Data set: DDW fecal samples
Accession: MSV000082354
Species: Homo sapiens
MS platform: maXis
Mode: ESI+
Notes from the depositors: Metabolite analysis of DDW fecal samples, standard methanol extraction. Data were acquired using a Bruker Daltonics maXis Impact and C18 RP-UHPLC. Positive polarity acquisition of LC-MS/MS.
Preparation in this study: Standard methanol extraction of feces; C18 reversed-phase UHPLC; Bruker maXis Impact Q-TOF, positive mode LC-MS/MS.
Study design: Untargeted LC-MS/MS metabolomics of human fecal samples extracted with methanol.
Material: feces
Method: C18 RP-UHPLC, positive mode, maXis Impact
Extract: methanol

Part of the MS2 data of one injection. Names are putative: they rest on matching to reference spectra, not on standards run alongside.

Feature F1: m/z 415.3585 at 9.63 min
95.0858 10 C7H11+
107.0863 5 C8H11+
109.1016 4 C8H13+
123.1179 5 C9H15+
133.1017 4 C10H13+
135.1161 5 C10H15+
145.1022 5 C11H13+
147.1167 6 C11H15+
149.0954 5 C10H13O+
149.1324 6 C11H17+
157.1022 5 C12H13+
159.1185 10
163.1127 5 C11H15O+
173.1321 4 C13H17+
175.1116 12 C12H15O+
175.1510 4
187.1483 4 C14H19+
271.2046 4 C19H27O+
379.3381 12 C28H43+ loss of 2 H2O
397.3478 24 C28H45O+ loss of H2O
398.3511 9
415.3591 100 C28H47O2+ precursor
Best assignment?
Ion C28H47O2+, likely [M+H]+ of C28H46O2; structure open. Likely class: Steroids and steroid derivatives. Confidence 0.77.
Candidates for C28H46O2 [M+H]+, with the chance of each: 7-Ketocampesterol, CC(C)C(C)CCC(C)C1CCC2C3C(=O)C=C4CC(O)CCC4(C)C3CCC12C 12%; CC(C)C(C)CCC(C)C1CCC2C3C(C=O)=C4CC(O)CCC4(C)C3CCC12C 10%; 5a-Campestan-3,6-dion, CC(C)C(C)CCC(C)C1CCC2C3CC(=O)C4CC(=O)CCC4(C)C3CCC12C 4%; CCC(CCCC1CCC2C3C(=O)C=C4CC(O)CCC4(C)C3CCC12C)C(C)C 4%; CC(CCCC(C)(C)C)C1CCC2C3C(=O)C=C4CC(O)CCC4(C)C3CCC12C 3%; not listed 67%

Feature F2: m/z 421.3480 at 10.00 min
109.1013 7 C8H13+
119.0849 8 C9H11+
121.1016 13 C9H13+
133.1006 5 C10H13+
149.0226 10
149.0919 6
157.1018 5 C12H13+
159.1169 12 C12H15+
161.1339 5 C12H17+
173.1322 38 C13H17+
174.1388 8
175.1483 13 C13H19+
191.1808 8 C14H23+
199.1497 8 C15H19+
202.1362 6
203.1787 5 C15H23+
215.1806 6 C16H23+
217.1587 100 C15H21O+
218.1628 14
231.1749 6 C16H23O+
403.3409 6
421.3442 10 C30H45O+ precursor
Which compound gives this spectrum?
Ion formula C30H45O+; adduct and structure open. Confidence 0.98.

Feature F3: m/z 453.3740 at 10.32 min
81.0708 19 C6H9+
95.0877 32
109.1010 19 C8H13+
121.1012 20 C9H13+
123.1172 22 C9H15+
133.1010 25 C10H13+
135.1175 24 C10H15+
137.1310 58
145.1013 17 C11H13+
147.1173 20 C11H15+
149.1327 22 C11H17+
161.1333 20 C12H17+
175.1491 22 C13H19+
189.1646 50 C14H21+
191.1797 26 C14H23+
201.1639 24 C15H21+
203.1790 100 C15H23+
204.1842 21
215.1815 28
255.2122 18 C19H27+
393.3522 38 C29H45+ loss of C2H4O2
453.3731 21 C31H49O2+ precursor
What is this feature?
Ion formula C31H49O2+; adduct and structure open. Confidence 0.99.

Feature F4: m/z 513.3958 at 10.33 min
95.0901 8
119.0842 10
133.0983 10
135.1166 11 C10H15+
147.1159 12
175.1503 17
177.1626 9
189.1642 91 C14H21+
190.1666 13
191.1789 46 C14H23+
201.1652 14 C15H21+
203.1796 100 C15H23+
204.1834 31
205.1971 8
217.1962 8 C16H25+
231.0990 11
231.2077 10
263.2007 13 C17H27O2+
393.3546 21 C29H45+
411.3624 9 C29H47O+
453.3693 23
513.3924 16 C33H53O4+ precursor
What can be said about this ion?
Ion formula C33H53O4+; adduct and structure open. Likely class: Prenol lipids. Confidence 1.00.

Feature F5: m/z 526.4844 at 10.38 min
224.2375 23 C15H30N+
225.2444 3
236.2377 100 C16H30N+
237.2402 20
254.2494 15 C16H32NO+
255.2487 4
478.4713 2
490.4588 3
Which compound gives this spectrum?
Ion formula C32H64NO4+; adduct and structure open. Confidence 1.00.

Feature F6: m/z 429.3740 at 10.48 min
135.0808 4 C9H11O+
137.0958 7 C9H13O+
149.0957 25 C10H13O+
151.0758 4 C9H11O2+
159.1168 3
163.1119 21 C11H15O+
165.0911 100 C10H13O2+
166.0952 12
173.0951 4
175.1109 9 C12H15O+
177.0908 33 C11H13O2+
177.1275 6 C12H17O+
179.1072 11 C11H15O2+
187.1121 5 C13H15O+
191.1070 23 C12H15O2+
201.1269 5 C14H17O+
203.1061 3
205.1229 24 C13H17O2+
215.1419 4
219.1382 13 C14H19O2+
233.1538 7 C15H21O2+
429.3736 26 C29H49O2+ precursor
Which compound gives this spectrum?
Ion formula C29H49O2+; adduct and structure open. Likely class: Prenol lipids. Confidence 0.99.
Candidates, with the chance of each: Cc1c(C)c2c(c(C)c1O)C=CC(C)(CCCC(C)CCCC(C)CCCC(C)C)O2 as [M+H]+ 12%; Tocopherylquinone, CC1=C(C)C(=O)C(CCC(C)(O)CCCC(C)CCCC(C)CCCC(C)C)=C(C)C1=O as [M+H-H2O]+ 9%; Cc1c(C)c2c(c(C)c1O)CCC(C)(CCCC(C)CCCC(C)CCCC(C)(C)O)O2 as [M+H-H2O]+ 4%; 13-hydroxy-alpha-tocopherol, Cc1c(C)c2c(c(C)c1O)CCC(C)(CCCC(C)CCCC(C)CCCC(C)CO)O2 as [M+H-H2O]+ 3%; not listed 72%

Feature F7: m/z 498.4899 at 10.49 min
226.2500 6
228.2334 35 C14H30NO+
229.2362 9
238.2531 21 C16H32N+
242.2497 15 C15H32NO+
252.2679 28 C17H34N+
256.2635 32 C16H34NO+
257.2684 7
270.2800 47 C17H36NO+
271.2834 11
288.2931 5
289.2873 5
462.4686 7 C31H60NO+ loss of 2 H2O
463.4735 6
480.4779 100 C31H62NO2+ loss of H2O
481.4839 39
482.4862 7
495.4073 13
498.4909 7 C31H64NO3+ precursor
Identity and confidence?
Ion C31H64NO3+, likely [M+H]+ of C31H63NO3; structure open. Likely class: Sphingolipids. Confidence 0.99.

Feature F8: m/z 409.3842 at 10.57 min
81.0716 51
83.0871 44
93.0697 43 C7H9+
95.0848 52 C7H11+
107.0477 41
109.1026 46
121.1008 46 C9H13+
131.0856 48 C10H11+
135.1163 80 C10H15+
137.1302 69
145.1014 61 C11H13+
147.1174 100 C11H15+
149.1351 79
157.1045 64
159.1179 60 C12H15+
171.1176 41 C13H15+
177.1636 59 C13H21+
187.1473 70 C14H19+
203.1812 38 C15H23+
215.1787 46 C16H23+
243.2044 42
409.3868 87 C30H49+ precursor
What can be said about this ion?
Ion formula C30H49+; adduct and structure open. Confidence 1.00.
Candidates for C30H50O [M+H-H2O]+, with the chance of each: Citrostadienol, CC=C(CCC(C)C1CCC2C3=CCC4C(C)C(O)CCC4(C)C3CCC21C)C(C)C 19%; CC=C(C)C(CC)CCC(C)C1CCC2C3CC=C4CC(O)CCC4(C)C3CCC12C 5%; 24E-propylidenecholesterol, CCC=C(CCC(C)C1CCC2C3CC=C4CC(O)CCC4(C)C3CCC12C)C(C)C 4%; CC=C(C(C)C)C(C)CC(C)C1CCC2C3CC=C4CC(O)CCC4(C)C3CCC12C 3%; not listed 69%

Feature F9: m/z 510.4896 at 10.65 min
236.2381 6 C16H30N+
250.2542 4 C17H32N+
252.2698 8 C17H34N+
253.2711 4
264.2698 100 C18H34N+
265.2725 24
282.2793 17 C18H36NO+
283.2830 4
474.4689 3
492.4767 3
493.4837 3
Which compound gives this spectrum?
Lipid: Cer 18:1;O2/14:0 (C32H63NO3, [M+H]+). Double-bond positions are not determined.

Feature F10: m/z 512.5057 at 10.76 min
81.0703 3
95.0849 6 C7H11+
126.0676 3
236.2338 5
240.2677 11 C16H34N+
242.2478 45 C15H32NO+
243.2529 9
252.2700 35 C17H34N+
253.2725 10
256.2646 3
264.2701 10 C18H34N+
266.2787 3
270.2800 67 C17H36NO+
271.2826 14
288.2899 7 C17H38NO2+
476.4814 11 C32H62NO+ loss of 2 H2O
477.4863 6
494.4948 100 C32H64NO2+ loss of H2O
495.4989 39
496.5044 5
509.4146 4
512.5007 3 C32H66NO3+ precursor
What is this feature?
Ion C32H66NO3+, likely [M+H]+ of C32H65NO3; structure open. Likely class: Sphingolipids. Confidence 1.00.

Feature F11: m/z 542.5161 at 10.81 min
95.0845 2
97.1009 2
109.1004 4
240.2694 12 C16H34N+
252.2688 53 C17H34N+
253.2701 11
254.2483 3
270.2794 72 C17H36NO+
271.2814 13
272.2601 13 C16H34NO2+
273.2629 5
288.2892 3
506.4940 15 C33H64NO2+ loss of 2 H2O
507.4950 5
524.5054 100 C33H66NO3+ loss of H2O
525.5075 38
526.5134 8
542.5228 3
What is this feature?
Ion C33H68NO4+, likely [M+H]+ of C33H67NO4; structure open. Likely class: Sphingolipids. Confidence 0.99.

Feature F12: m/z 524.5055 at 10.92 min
252.2699 8 C17H34N+
264.2691 100 C18H34N+
265.2725 19
282.2797 16 C18H36NO+
283.2820 4
506.4924 3
What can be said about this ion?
[M+H]+ of Cer 18:1;O2/15:0, C33H65NO3 (rule-based lipid annotation).

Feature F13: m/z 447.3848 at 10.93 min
107.0859 11 C8H11+
119.0860 4 C9H11+
135.0803 44 C9H11O+
137.0616 5
137.0981 7
139.0743 13
149.0992 7
149.1306 4
163.0765 42 C10H11O2+
163.1131 5 C11H15O+
165.0915 100 C10H13O2+
166.0952 12
177.1319 5
179.1066 4 C11H15O2+
181.0877 8
191.1071 9 C12H15O2+
205.1223 7 C13H17O2+
225.0469 4
417.3729 4
429.3737 24 C29H49O2+ loss of H2O
430.3859 5
447.3852 10 C29H51O3+ precursor
Identity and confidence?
Ion formula C29H51O3+; adduct and structure open. Likely class: Prenol lipids. Confidence 1.00.

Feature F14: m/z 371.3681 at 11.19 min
81.0708 33 C6H9+
95.0861 98 C7H11+
97.1021 22 C7H13+
107.0855 42 C8H11+
109.1014 100 C8H13+
121.1011 59 C9H13+
123.1165 56 C9H15+
135.1173 85 C10H15+
137.1330 20 C10H17+
147.1161 20 C11H15+
149.1328 98 C11H17+
151.1479 21 C11H19+
163.1486 39 C12H19+
165.1651 14 C12H21+
177.1630 36 C13H21+
189.1643 26 C14H21+
191.1768 15
203.1808 23 C15H23+
217.1937 14
231.2110 15 C17H27+
275.2744 14 C20H35+ loss of C7H12
371.3668 24 C27H47+ precursor
Identity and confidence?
Ion formula C27H47+; adduct and structure open. Likely class: Steroids and steroid derivatives. Confidence 1.00.

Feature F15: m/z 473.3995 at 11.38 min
135.0804 3 C9H11O+
137.0979 5
147.0801 6 C10H11O+
149.0947 6
153.0905 4 C9H13O2+
164.0832 16
165.0912 100 C10H13O2+
166.0948 12
205.1221 5
207.1016 80 C12H15O3+
208.1063 11
430.3804 32
431.3863 14
432.3905 4
Identity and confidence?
Formula C31H52O3, ion [M+H]+. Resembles alpha-TOCHOPHERYL ACETATE (CC(=O)Oc1c(C)c(C)c2c(c1C)CCC(C)(CCCC(C)CCCC(C)CCCC(C)C)O2) but not peak for peak; possibly an isomer. Branching and double-bond position are not determined by this spectrum. Belongs to Lipids and lipid-like molecules > Prenol lipids.

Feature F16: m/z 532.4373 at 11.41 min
97.1009 3
135.0820 3
147.0813 3
149.0966 6 C10H13O+
153.0923 3
165.0908 37 C10H13O2+
166.0938 6
207.1021 100 C12H15O3+
208.1059 14
264.2661 2
282.2774 2
431.3890 4
473.4039 2
Identity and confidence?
Ion C33H58NO4+, likely [M+NH4]+ of C33H54O4; structure open. Confidence 0.94.
Candidates for C33H54O4 [M+NH4]+, with the chance of each: C=C(CCCC(C)CCCC(C)CCCC(C)C)CCc1c(C)c(OC(C)=O)c(C)c(C)c1OC(C)=O (in silico) 11%; CCCCCCCCCCCCCCCCC(C)=CCc1c(C)c(OC(C)=O)c(C)c(C)c1OC(C)=O 6%; not listed 83%
